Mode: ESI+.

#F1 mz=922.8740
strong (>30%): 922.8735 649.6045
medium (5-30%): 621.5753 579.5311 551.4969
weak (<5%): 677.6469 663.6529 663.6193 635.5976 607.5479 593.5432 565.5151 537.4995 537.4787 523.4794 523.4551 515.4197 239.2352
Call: Main product ions: 677.6469 C44H85O4+, 635.5976 C41H79O4+, 579.5311 C37H71O4+. The ion is C58H116NO6+. Confidence 1.00. Elutes at 11.5 min.

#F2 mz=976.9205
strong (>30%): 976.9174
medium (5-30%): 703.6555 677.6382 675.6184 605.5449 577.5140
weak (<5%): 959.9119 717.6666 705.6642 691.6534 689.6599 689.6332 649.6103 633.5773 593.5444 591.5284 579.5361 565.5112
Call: Assigned ions: 703.6555 C46H87O4+, 649.6103 C42H81O4+. Precursor ion composition C62H122NO6+; no structure assigned. Elutes at 11.7 min.

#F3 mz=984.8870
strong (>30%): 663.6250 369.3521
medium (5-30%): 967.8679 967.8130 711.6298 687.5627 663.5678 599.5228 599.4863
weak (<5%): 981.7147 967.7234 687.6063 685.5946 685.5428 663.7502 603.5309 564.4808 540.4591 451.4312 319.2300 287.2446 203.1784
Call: Fragments: 967.8679 C63H115O6+, 711.6298 C47H83O4+, 663.6250 C43H83O4+, 369.3521 C27H45+. C63H118NO6+; most likely C63H114O6 as [M+NH4]+. No structure assigned. Class: Glycerolipids. Confidence 1.00. Elutes at 11.4 min.

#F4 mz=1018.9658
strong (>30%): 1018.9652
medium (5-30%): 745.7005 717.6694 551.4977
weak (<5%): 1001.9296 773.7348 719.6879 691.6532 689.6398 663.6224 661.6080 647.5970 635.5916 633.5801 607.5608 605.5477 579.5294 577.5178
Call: Main product ions: 719.6879 C47H91O4+, 689.6398 C45H85O4+, 633.5801 C41H77O4+, 605.5477 C39H73O4+. Lipid: TG 62:1 (C65H124O6, [M+NH4]+). Elutes at 12.2 min.

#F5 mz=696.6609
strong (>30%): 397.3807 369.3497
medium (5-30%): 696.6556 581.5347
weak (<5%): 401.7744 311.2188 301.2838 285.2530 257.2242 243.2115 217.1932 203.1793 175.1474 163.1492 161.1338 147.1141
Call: Peaks explained: 397.3807 C29H49+, 369.3497 C27H45+. [M+NH4]+ of C47H82O2: SE 29:1/18:1, CCCCCCCCC=CCCCCCCCC(=O)OC1CCC2(C)C(=CCC3C2CCC2(C)C(C(C)CCC(CC)C(C)C)CCC32)C1, or an isomer much like it. Confidence 0.97. Elutes at 11.3 min.
Chance of each structure for C47H82O2 [M+NH4]+: 0.29 SE 29:1/18:1, CCCCCCCCC=CCCCCCCCC(=O)OC1CCC2(C)C(=CCC3C2CCC2(C)C(C(C)CCC(CC)C(C)C)CCC32)C1; 0.71 not listed

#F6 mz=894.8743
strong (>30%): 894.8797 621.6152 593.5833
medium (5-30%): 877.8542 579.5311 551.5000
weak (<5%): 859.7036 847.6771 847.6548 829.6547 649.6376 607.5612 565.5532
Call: Main product ions: 877.8542 C57H113O5+, 621.6152 C41H81O3+, 593.5833 C39H77O3+. Best ion formula, uncertain: C57H116NO5+. Elutes at 11.8 min.

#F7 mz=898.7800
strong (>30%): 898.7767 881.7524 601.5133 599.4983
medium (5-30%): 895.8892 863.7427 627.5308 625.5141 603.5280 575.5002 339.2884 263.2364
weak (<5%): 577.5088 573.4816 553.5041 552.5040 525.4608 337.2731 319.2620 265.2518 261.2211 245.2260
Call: Fragments: 863.7427 C57H99O5+, 627.5308 C41H71O4+, 575.5002 C37H67O4+, 263.2364 C18H31O+. Formula only (level 4): ion C57H104NO6+; adduct uncertain. Elutes at 10.3 min.

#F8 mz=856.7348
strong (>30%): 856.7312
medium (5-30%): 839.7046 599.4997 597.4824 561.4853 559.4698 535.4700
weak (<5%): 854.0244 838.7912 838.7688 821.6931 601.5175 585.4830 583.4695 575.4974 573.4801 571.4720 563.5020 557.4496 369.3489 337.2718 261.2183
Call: Main product ions: 561.4853 C36H65O4+, 559.4698 C36H63O4+. The ion is best explained as C54H98NO6+. Elutes at 10.0 min.

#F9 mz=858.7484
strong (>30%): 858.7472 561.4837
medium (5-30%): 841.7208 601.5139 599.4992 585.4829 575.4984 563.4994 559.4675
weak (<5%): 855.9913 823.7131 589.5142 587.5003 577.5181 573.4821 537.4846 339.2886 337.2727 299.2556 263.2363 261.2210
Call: Peaks explained: 823.7131 C54H95O5+, 599.4992 C39H67O4+, 587.5003 C38H67O4+, 563.4994 C36H67O4+, 561.4837 C36H65O4+. Precursor ion composition C54H100NO6+; no structure assigned. Elutes at 10.2 min.

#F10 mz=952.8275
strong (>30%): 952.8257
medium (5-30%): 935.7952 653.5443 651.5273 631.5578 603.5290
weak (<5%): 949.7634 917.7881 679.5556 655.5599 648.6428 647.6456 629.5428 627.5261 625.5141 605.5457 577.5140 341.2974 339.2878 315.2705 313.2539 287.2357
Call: Main product ions: 648.6428 C46H82N+, 647.6456 C47H83+, 339.2878 C21H39O3+, 315.2705 C22H35O+, 313.2539 C22H33O+, 287.2357 C20H31O+. The ion is best explained as C61H110NO6+. Elutes at 10.6 min.

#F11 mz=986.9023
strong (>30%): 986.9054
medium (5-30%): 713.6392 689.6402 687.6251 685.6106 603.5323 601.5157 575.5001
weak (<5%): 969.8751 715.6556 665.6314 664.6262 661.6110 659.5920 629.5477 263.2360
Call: Fragments: 689.6402 C45H85O4+, 687.6251 C45H83O4+. The ion is C63H120NO6+. Confidence 1.00. Elutes at 11.3 min.

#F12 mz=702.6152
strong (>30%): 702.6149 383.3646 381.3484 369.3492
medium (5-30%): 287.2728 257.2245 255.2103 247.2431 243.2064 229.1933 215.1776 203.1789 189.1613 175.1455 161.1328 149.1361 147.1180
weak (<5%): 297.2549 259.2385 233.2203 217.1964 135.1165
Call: Assigned ions: 383.3646 C28H47+, 369.3492 C27H45+, 257.2245 C19H29+. Fragments are those of a cholesteryl ester. Mass fits CE 21:5, C48H76O2, as [M+NH4]+. Elutes at 10.6 min.

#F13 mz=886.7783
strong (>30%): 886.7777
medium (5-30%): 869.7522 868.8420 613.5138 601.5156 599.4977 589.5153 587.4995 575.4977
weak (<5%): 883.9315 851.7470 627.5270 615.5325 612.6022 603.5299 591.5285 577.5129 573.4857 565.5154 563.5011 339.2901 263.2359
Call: Fragment formulas: 601.5156 C39H69O4+, 589.5153 C38H69O4+, 587.4995 C38H67O4+. Level 4: C56H104NO6+. Elutes at 10.4 min.

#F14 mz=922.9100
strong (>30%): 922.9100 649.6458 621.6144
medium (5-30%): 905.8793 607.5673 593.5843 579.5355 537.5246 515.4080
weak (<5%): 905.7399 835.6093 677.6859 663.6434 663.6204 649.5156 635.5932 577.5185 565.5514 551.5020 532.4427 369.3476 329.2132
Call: Fragments: 649.6458 C43H85O3+, 621.6144 C41H81O3+, 593.5843 C39H77O3+, 565.5514 C37H73O3+, 537.5246 C35H69O3+. Best ion formula, uncertain: C59H120NO5+. Elutes at 12.1 min.

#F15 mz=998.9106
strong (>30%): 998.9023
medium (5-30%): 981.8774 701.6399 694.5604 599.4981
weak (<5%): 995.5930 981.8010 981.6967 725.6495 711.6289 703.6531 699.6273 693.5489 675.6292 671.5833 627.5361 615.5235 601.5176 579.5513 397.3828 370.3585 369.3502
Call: Peaks explained: 981.8774 C64H117O6+, 701.6399 C46H85O4+, 699.6273 C46H83O4+, 675.6292 C44H83O4+, 601.5176 C39H69O4+, 369.3502 C27H45+. triacylglycerol; TG 61:4; C64H116O6; [M+NH4]+. Sum composition; the individual chains are not resolved. Elutes at 11.3 min.

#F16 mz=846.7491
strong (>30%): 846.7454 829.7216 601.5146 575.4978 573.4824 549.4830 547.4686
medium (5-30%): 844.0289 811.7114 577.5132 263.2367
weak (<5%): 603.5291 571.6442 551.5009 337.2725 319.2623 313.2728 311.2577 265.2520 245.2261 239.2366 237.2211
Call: Fragments: 601.5146 C39H69O4+, 547.4686 C35H63O4+, 313.2728 C19H37O3+, 263.2367 C18H31O+. The ion is best explained as C53H100NO6+. Elutes at 10.2 min.

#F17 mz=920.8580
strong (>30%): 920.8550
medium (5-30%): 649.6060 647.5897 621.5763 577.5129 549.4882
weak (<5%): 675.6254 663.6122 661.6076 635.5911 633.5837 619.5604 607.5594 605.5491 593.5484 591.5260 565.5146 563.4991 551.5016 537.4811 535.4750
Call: Peaks explained: 675.6254 C44H83O4+, 605.5491 C39H73O4+, 551.5016 C35H67O4+, 549.4882 C35H65O4+. Formula only (level 4): ion C58H114NO6+; adduct uncertain. Elutes at 11.2 min.

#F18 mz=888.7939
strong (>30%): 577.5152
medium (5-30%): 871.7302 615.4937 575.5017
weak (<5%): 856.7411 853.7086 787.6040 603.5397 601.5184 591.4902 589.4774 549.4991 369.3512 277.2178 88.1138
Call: Fragments: 577.5152 C37H69O4+, 575.5017 C37H67O4+. C56H106NO6+; most likely C56H102O6 as [M+NH4]+. No structure assigned. Confidence 0.91. Elutes at 10.0 min.

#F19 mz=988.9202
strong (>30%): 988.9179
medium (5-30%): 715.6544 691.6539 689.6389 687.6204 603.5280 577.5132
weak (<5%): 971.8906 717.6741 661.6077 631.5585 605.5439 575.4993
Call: The ion is best explained as C63H122NO6+. Elutes at 11.6 min.

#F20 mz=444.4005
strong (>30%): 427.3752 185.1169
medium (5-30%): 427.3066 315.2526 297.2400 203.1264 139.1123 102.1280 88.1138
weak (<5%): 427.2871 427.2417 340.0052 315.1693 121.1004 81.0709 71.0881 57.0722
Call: Fragments: 427.3752 C26H51O4+, 315.2526 C18H35O4+, 203.1264 C10H19O4+, 185.1169 C10H17O3+, 139.1123 C9H15O+. The ion is C26H54NO4+. Confidence 1.00. Elutes at 15.3 min.

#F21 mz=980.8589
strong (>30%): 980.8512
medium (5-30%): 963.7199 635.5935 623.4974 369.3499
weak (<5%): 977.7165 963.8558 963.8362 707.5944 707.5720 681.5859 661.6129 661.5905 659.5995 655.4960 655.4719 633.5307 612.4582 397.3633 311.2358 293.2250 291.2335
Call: Lipid: TG 60:6 (C63H110O6, [M+NH4]+). Elutes at 11.0 min.

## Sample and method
Organism or sample type: Rattus norvegicus
Feeding state: Fast
Time: 52 weeks of diet
Method: reversed phase LC-QTOF
Treatment: ad libitum feeding
Material: plasma
Genotype: low capacity runner
Project: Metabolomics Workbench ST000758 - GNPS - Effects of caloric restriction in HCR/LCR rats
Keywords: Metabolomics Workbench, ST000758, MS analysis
